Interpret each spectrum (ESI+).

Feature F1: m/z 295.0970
121.0285 | 19 [C7H5O2+]
173.0598 | 6 [C11H9O2+]
211.0751 | 40 [C14H11O2+ loss of C4H4O2]
225.0919 | 4 [C15H13O2+ loss of C3H2O2]
249.0912 | 17 [C17H13O2+ loss of CH2O2]
253.0859 | 62 [C16H13O3+ loss of C2H2O]
259.0757 | 6 [C18H11O2+ loss of 2 H2O]
267.1004 | 17
277.0861 | 100 [C18H13O3+ loss of H2O]
278.0905 | 10
295.0952 | 89 [C18H15O4+ precursor]
Annotation: Ion formula C18H15O4+; adduct and structure open. Confidence 1.00. RT 188 s.

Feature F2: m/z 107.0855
65.0389 | 10 [C5H5+ loss of C3H6]
67.0547 | 5 [C5H7+ loss of C3H4]
78.9972 | 5
79.0544 | 84 [C6H7+ loss of C2H4]
91.0543 | 100 [C7H7+ loss of CH4]
95.0493 | 15
97.0079 | 18
105.0701 | 34
107.0856 | 75 [C8H11+ precursor]
Annotation: Ion formula C8H11+; adduct and structure open. Confidence 1.00. RT 189 s.

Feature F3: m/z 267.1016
107.0492 | 100 [C7H7O+]
119.0494 | 9 [C8H7O+]
121.0283 | 10 [C7H5O2+]
123.0436 | 8 [C7H7O2+]
145.0649 | 32 [C10H9O+]
147.0442 | 20 [C9H7O2+]
173.0598 | 11 [C11H9O2+ loss of C6H6O]
221.0963 | 36 [C16H13O+ loss of CH2O2]
225.0917 | 13 [C15H13O2+ loss of C2H2O]
227.0597 | 10
239.1060 | 6 [C16H15O2+ loss of CO]
245.0696 | 22
248.0787 | 6
249.0921 | 29
Annotation: Ion formula C17H15O3+; adduct and structure open. Confidence 1.00. RT 190 s.

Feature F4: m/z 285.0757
107.0493 | 17 [C7H7O+]
165.0698 | 16 [C13H9+]
183.0806 | 15 [C13H11O+]
193.0650 | 16 [C14H9O+ loss of C2H4O4]
211.0755 | 17 [C14H11O2+ loss of C2H2O3]
225.0909 | 15
239.0705 | 12 [C15H11O3+ loss of CH2O2]
239.1067 | 11
249.0910 | 11
261.0420 | 14
267.0655 | 56 [C16H11O4+ loss of H2O]
267.1017 | 29
268.0689 | 8
285.0765 | 100 [C16H13O5+ precursor]
Annotation: Ion formula C16H13O5+; adduct and structure open. Confidence 1.00. RT 190 s.
Possible structures for C16H12O5 [M+H]+ (probability): brazilein, O=C1C=C2CC3(O)COc4cc(O)ccc4C3=C2C=C1O (0.15); other (0.85)

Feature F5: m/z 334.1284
207.0810 | 5 [C15H11O+]
225.0912 | 54 [C15H13O2+]
253.0858 | 62 [C16H13O3+ loss of CH7NO3]
254.0902 | 9
257.0811 | 18 [C15H13O4+ loss of C2H7NO2]
271.0965 | 100 [C16H15O4+ loss of CH5NO2]
272.0999 | 10
281.0812 | 4 [C17H13O4+ loss of 2 H2O + NH3]
299.0915 | 78 [C17H15O5+ loss of H2O + NH3]
300.0951 | 9
Annotation: Ion formula C17H20NO6+; adduct and structure open. Confidence 1.00. RT 192 s.

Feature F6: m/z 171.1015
55.0183 | 10 [C3H3O+]
55.0547 | 100 [C4H7+]
56.9653 | 9
67.0546 | 10 [C5H7+]
69.0701 | 13 [C5H9+]
79.0544 | 22 [C6H7+ loss of C3H8O3]
81.0701 | 16 [C6H9+ loss of C3H6O3]
83.0856 | 54 [C6H11+ loss of C3H4O3]
89.0710 | 7
97.1012 | 95 [C7H13+ loss of C2H2O3]
107.0854 | 24 [C8H11+ loss of CH2O2 + H2O]
125.0960 | 24 [C8H13O+ loss of CH2O2]
130.9663 | 8
148.9773 | 14
Annotation: Ion formula C9H15O3+; adduct and structure open. Class: Lactones. Confidence 1.00. RT 192 s.

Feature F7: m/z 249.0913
50.8987 | 12
81.0335 | 15 [C5H5O+]
107.0487 | 17 [C7H7O+]
119.0846 | 15
123.0439 | 87 [C7H7O2+]
126.0911 | 37
134.0954 | 19
148.0287 | 16
176.1436 | 19
221.0970 | 36 [C16H13O+ loss of CO]
231.0811 | 58 [C17H11O+ loss of H2O]
231.1386 | 21
249.0877 | 100
Annotation: Ion formula C17H13O2+; adduct and structure open. Confidence 0.94. RT 198 s.

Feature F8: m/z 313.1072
207.0805 | 5 [C15H11O+]
221.0962 | 18 [C16H13O+ loss of C2H4O4]
225.0910 | 19 [C15H13O2+ loss of C3H4O3]
249.0910 | 28 [C17H13O2+ loss of CH2O2 + H2O]
253.0860 | 25 [C16H13O3+ loss of C2H4O2]
267.1016 | 56 [C17H15O3+ loss of CH2O2]
268.1048 | 6
277.0859 | 9 [C18H13O3+ loss of 2 H2O]
295.0965 | 100 [C18H15O4+ loss of H2O]
296.0998 | 11
313.1071 | 24 [C18H17O5+ precursor]
Annotation: Ion C18H17O5+, likely [M+H]+ of C18H16O5; structure open. Confidence 0.90. RT 201 s.

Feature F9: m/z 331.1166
207.0805 | 4 [C15H11O+]
221.0963 | 18 [C16H13O+]
225.0914 | 19 [C15H13O2+]
249.0913 | 33 [C17H13O2+ loss of CH6O4]
250.0946 | 4
253.0862 | 17 [C16H13O3+ loss of C2H6O3]
267.1016 | 63 [C17H15O3+ loss of CH2O2 + H2O]
268.1052 | 7
271.0979 | 5
277.0854 | 13 [C18H13O3+ loss of 3 H2O]
295.0964 | 100 [C18H15O4+ loss of 2 H2O]
296.0995 | 14
Annotation: Ion C18H19O6+, likely [M+H]+ of C18H18O6; structure open. Confidence 0.91. RT 204 s.
Possible structures for C18H18O6 [M+H]+ (probability): O=C(O)CCc1ccc(O)c(-c2cc(CCC(=O)O)ccc2O)c1 (0.26); O=C(O)CCc1ccc(Oc2cc(CCC(=O)O)ccc2O)cc1 (0.08); other (0.66)

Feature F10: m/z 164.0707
72.9374 | 6
113.9638 | 16
131.9742 | 6
136.0758 | 100 [C8H10NO+ loss of CO]
137.0794 | 9
141.9782 | 7
164.0705 | 27 [C9H10NO2+ precursor]
Annotation: Ion formula C9H10NO2+; adduct and structure open. Confidence 0.98. RT 207 s.
Possible structures for C9H11NO3 [M+H-H2O]+ (probability): Tyrosine, NC(Cc1ccc(O)cc1)C(=O)O (0.15); 2-(2-imino-6-oxocyclohexylidene)propanoic acid, CC(C(=O)O)=C1C(=N)CCCC1=O (0.05); CC(=O)c1c(CO)cnc(C)c1O (0.04); 3-Hydroxyphenylalanine, NC(Cc1cccc(O)c1)C(=O)O (0.03); other (0.73)

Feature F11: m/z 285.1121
83.0569 | 7
107.0492 | 18 [C7H7O+]
121.0650 | 33 [C8H9O+]
123.0443 | 34 [C7H7O2+]
133.0653 | 12 [C9H9O+]
163.0751 | 15 [C10H11O2+]
165.0553 | 11 [C9H9O3+]
177.0547 | 45 [C10H9O3+]
267.1014 | 100 [C17H15O3+ loss of H2O]
268.1049 | 9
285.1109 | 48 [C17H17O4+ precursor]
Annotation: Ion C17H17O4+, likely [M+H]+ of C17H16O4; structure open. Confidence 0.90. RT 211 s.

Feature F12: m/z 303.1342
229.1341 | 23 [C14H17N2O+ loss of C2H2O3]
257.1286 | 100 [C15H17N2O2+ loss of CH2O2]
258.1115 | 6
258.1353 | 5
285.1225 | 8 [C16H17N2O3+ loss of H2O]
303.1336 | 11 [C16H19N2O4+ precursor]
Annotation: Ion C16H19N2O4+, likely [M+H]+ of C16H18N2O4; structure open. Confidence 0.90. RT 212 s.
Possible structures for C16H18N2O4 [M+H]+ (probability): C=CC1=C(C)C(=CC2=C(C)C(CCC(=O)O)C(=O)N2)NC1=O (0.10); CCC1=C(C)C(=O)NC1=CC1=NC(=O)C(CCC(=O)O)=C1C (in silico) (0.07); other (0.83)

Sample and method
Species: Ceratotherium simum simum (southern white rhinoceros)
Instrument: Q Exactive
Preparation in this study: Feces extracted with methanol-water (1:1); C18 reverse-phase UHPLC; Thermo Q Exactive, positive ESI, data-dependent LC-MS/MS.
This injection: sex: female; setting: zoo; latitude and longitude as deposited: 32.88 N, 117.23 W; method: C18 reverse phase, positive ESI, Q Exactive; health: healthy; material: feces; extract: methanol-water (1:1)
Project: SD Zoo - Rhino fecal samples 2019
